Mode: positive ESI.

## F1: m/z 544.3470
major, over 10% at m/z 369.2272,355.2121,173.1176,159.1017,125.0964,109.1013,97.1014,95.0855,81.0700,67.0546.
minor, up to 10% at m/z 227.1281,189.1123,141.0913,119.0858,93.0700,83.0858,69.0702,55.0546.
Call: C28H50NO9+; most likely C28H46O9 as [M+NH4]+. No structure assigned. Likely class: Glycerolipids. Retention time: 387 s.
Assigned peaks: 369.2272 C20H33O6+; 355.2121 C19H31O6+; 227.1281 C12H19O4+; 189.1123 C9H17O4+; 173.1176 C9H17O3+; 159.1017 C8H15O3+; 141.0913 C8H13O2+; 125.0964 C8H13O+; 119.0858 C9H11+; 109.1013 C8H13+; 97.1014 C7H13+; 95.0855 C7H11+; 93.0700 C7H9+; 83.0858 C6H11+; 81.0700 C6H9+; 69.0702 C5H9+; 67.0546 C5H7+; 55.0546 C4H7+

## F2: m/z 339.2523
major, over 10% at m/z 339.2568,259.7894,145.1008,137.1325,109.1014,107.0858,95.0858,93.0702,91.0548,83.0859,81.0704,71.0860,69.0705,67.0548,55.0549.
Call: C20H35O4+; most likely C20H34O4 as [M+H]+. No structure assigned. Retention time: 387 s.
Assigned peaks: 339.2568 precursor; 145.1008 C11H13+; 137.1325 C10H17+; 109.1014 C8H13+; 107.0858 C8H11+; 95.0858 C7H11+; 93.0702 C7H9+; 91.0548 C7H7+; 83.0859 C6H11+; 81.0704 C6H9+; 71.0860 C5H11+; 69.0705 C5H9+; 67.0548 C5H7+; 55.0549 C4H7+

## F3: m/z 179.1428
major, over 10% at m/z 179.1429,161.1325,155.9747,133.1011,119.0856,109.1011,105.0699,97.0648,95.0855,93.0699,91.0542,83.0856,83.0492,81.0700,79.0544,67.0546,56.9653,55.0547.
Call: Composition C12H19O+; not identified further. Retention time: 390 s.
Assigned peaks: 179.1429 precursor; 161.1325 C12H17+ (H2O lost); 133.1011 C10H13+ (C2H6O lost); 119.0856 C9H11+ (C3H8O lost); 109.1011 C8H13+ (C4H6O lost); 105.0699 C8H9+ (C4H10O lost); 97.0648 C6H9O+ (C6H10 lost); 95.0855 C7H11+ (C5H8O lost); 93.0699 C7H9+ (C5H10O lost); 91.0542 C7H7+ (C5H12O lost); 83.0856 C6H11+ (C6H8O lost); 83.0492 C5H7O+ (C7H12 lost); 81.0700 C6H9+ (C6H10O lost); 79.0544 C6H7+; 67.0546 C5H7+; 55.0547 C4H7+

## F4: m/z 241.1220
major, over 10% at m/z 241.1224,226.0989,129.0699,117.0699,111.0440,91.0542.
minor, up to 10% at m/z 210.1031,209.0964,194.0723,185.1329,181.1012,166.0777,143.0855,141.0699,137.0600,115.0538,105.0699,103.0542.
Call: Composition C16H17O2+; not identified further. Retention time: 390 s.
Assigned peaks: 241.1224 precursor; 226.0989 C15H14O2+•; 210.1031 C15H14O+•; 209.0964 C15H13O+ (CH4O lost); 185.1329 C14H17+ (C2O2 lost); 181.1012 C14H13+ (C2H4O2 lost); 166.0777 C13H10+•; 143.0855 C11H11+ (C5H6O2 lost); 141.0699 C11H9+; 137.0600 C8H9O2+; 129.0699 C10H9+; 117.0699 C9H9+; 115.0538 C9H7+; 111.0440 C6H7O2+; 105.0699 C8H9+; 103.0542 C8H7+; 91.0542 C7H7+

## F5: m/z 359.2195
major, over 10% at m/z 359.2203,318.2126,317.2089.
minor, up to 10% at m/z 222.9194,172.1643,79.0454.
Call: Unassigned. Retention time: 393 s.

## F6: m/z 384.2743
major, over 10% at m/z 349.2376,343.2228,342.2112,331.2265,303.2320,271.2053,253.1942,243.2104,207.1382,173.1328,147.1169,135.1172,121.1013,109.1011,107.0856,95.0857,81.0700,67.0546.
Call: C21H38NO5+; most likely C21H34O5 as [M+NH4]+. No structure assigned. Likely class: Prenol lipids. Retention time: 393 s.
Assigned peaks: 349.2376 C21H33O4+ (H2O + NH3 lost); 331.2265 C21H31O3+ (2 H2O + NH3 lost); 303.2320 C20H31O2+ (CH7NO3 lost); 271.2053 C19H27O+; 253.1942 C19H25+; 243.2104 C18H27+; 207.1382 C13H19O2+; 173.1328 C13H17+; 147.1169 C11H15+; 135.1172 C10H15+; 121.1013 C9H13+; 109.1011 C8H13+; 107.0856 C8H11+; 95.0857 C7H11+; 81.0700 C6H9+; 67.0546 C5H7+

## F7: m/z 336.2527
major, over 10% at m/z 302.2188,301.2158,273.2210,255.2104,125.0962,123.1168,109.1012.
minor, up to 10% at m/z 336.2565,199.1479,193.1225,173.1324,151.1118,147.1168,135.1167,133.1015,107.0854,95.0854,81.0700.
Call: C20H34NO3+; most likely C20H30O3 as [M+NH4]+. No structure assigned. Retention time: 394 s.
Assigned peaks: 336.2565 precursor; 301.2158 C20H29O2+ (H2O + NH3 lost); 273.2210 C19H29O+ (CH5NO2 lost); 255.2104 C19H27+ (CH7NO3 lost); 193.1225 C12H17O2+; 173.1324 C13H17+; 151.1118 C10H15O+; 147.1168 C11H15+; 135.1167 C10H15+; 133.1015 C10H13+; 125.0962 C8H13O+; 123.1168 C9H15+; 109.1012 C8H13+; 95.0854 C7H11+; 81.0700 C6H9+

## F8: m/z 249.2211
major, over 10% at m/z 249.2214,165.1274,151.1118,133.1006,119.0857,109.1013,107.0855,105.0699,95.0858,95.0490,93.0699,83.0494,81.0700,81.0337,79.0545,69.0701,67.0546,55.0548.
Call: Composition C17H29O+; not identified further. Retention time: 395 s.
Assigned peaks: 249.2214 precursor; 165.1274 C11H17O+ (C6H12 lost); 151.1118 C10H15O+ (C7H14 lost); 133.1006 C10H13+; 119.0857 C9H11+; 109.1013 C8H13+; 107.0855 C8H11+; 105.0699 C8H9+; 95.0858 C7H11+; 95.0490 C6H7O+; 93.0699 C7H9+; 83.0494 C5H7O+; 81.0700 C6H9+; 81.0337 C5H5O+; 79.0545 C6H7+; 69.0701 C5H9+; 67.0546 C5H7+; 55.0548 C4H7+

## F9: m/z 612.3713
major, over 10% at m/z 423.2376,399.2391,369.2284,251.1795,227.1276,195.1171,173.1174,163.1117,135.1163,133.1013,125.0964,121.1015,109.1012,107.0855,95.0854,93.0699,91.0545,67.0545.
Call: Composition C32H54NO10+; not identified further. Retention time: 395 s.
Assigned peaks: 423.2376 C23H35O7+; 369.2284 C20H33O6+; 251.1795 C19H23+; 227.1276 C12H19O4+; 195.1171 C15H15+; 173.1174 C9H17O3+; 163.1117 C11H15O+; 135.1163 C10H15+; 133.1013 C10H13+; 125.0964 C8H13O+; 121.1015 C9H13+; 109.1012 C8H13+; 107.0855 C8H11+; 95.0854 C7H11+; 93.0699 C7H9+; 91.0545 C7H7+; 67.0545 C5H7+

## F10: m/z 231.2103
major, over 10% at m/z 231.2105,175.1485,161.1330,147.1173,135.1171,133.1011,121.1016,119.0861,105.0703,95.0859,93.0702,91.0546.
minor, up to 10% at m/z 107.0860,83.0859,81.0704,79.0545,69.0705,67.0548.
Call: Composition C17H27+; not identified further. Retention time: 396 s.
Assigned peaks: 231.2105 precursor; 175.1485 C13H19+ (C4H8 lost); 161.1330 C12H17+ (C5H10 lost); 147.1173 C11H15+ (C6H12 lost); 135.1171 C10H15+ (C7H12 lost); 133.1011 C10H13+ (C7H14 lost); 121.1016 C9H13+; 119.0861 C9H11+; 107.0860 C8H11+; 105.0703 C8H9+; 95.0859 C7H11+; 93.0702 C7H9+; 91.0546 C7H7+; 83.0859 C6H11+; 81.0704 C6H9+; 79.0545 C6H7+; 69.0705 C5H9+; 67.0548 C5H7+

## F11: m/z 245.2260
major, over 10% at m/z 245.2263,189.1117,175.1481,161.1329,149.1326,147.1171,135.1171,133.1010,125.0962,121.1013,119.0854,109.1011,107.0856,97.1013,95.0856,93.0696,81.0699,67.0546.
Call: Composition C18H29+; not identified further. Retention time: 401 s.
Assigned peaks: 245.2263 precursor; 175.1481 C13H19+ (C5H10 lost); 161.1329 C12H17+ (C6H12 lost); 149.1326 C11H17+ (C7H12 lost); 147.1171 C11H15+ (C7H14 lost); 135.1171 C10H15+; 133.1010 C10H13+; 121.1013 C9H13+; 119.0854 C9H11+; 109.1011 C8H13+; 107.0856 C8H11+; 97.1013 C7H13+; 95.0856 C7H11+; 93.0696 C7H9+; 81.0699 C6H9+; 67.0546 C5H7+

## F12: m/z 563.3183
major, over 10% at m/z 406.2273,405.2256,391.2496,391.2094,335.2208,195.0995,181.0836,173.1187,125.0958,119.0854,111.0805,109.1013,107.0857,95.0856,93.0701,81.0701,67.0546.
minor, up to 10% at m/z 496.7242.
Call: Composition C29H48NaO9+; not identified further. This ion alone may not settle the call. Retention time: 403 s.
Assigned peaks: 405.2256 C21H34NaO6+; 391.2094 C20H32NaO6+; 335.2208 C20H31O4+; 195.0995 C9H16NaO3+; 181.0836 C8H14NaO3+; 125.0958 C8H13O+; 119.0854 C9H11+; 111.0805 C7H11O+; 109.1013 C8H13+; 107.0857 C8H11+; 95.0856 C7H11+; 93.0701 C7H9+; 81.0701 C6H9+; 67.0546 C5H7+

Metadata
Mass spectrometer: Q Exactive
Preparation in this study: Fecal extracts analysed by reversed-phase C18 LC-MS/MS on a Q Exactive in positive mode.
Run type: medium control
Data set: ONR Primary - Rat - fecal
Keywords: ONR, Stool, metabolomics, sleep, GNPS
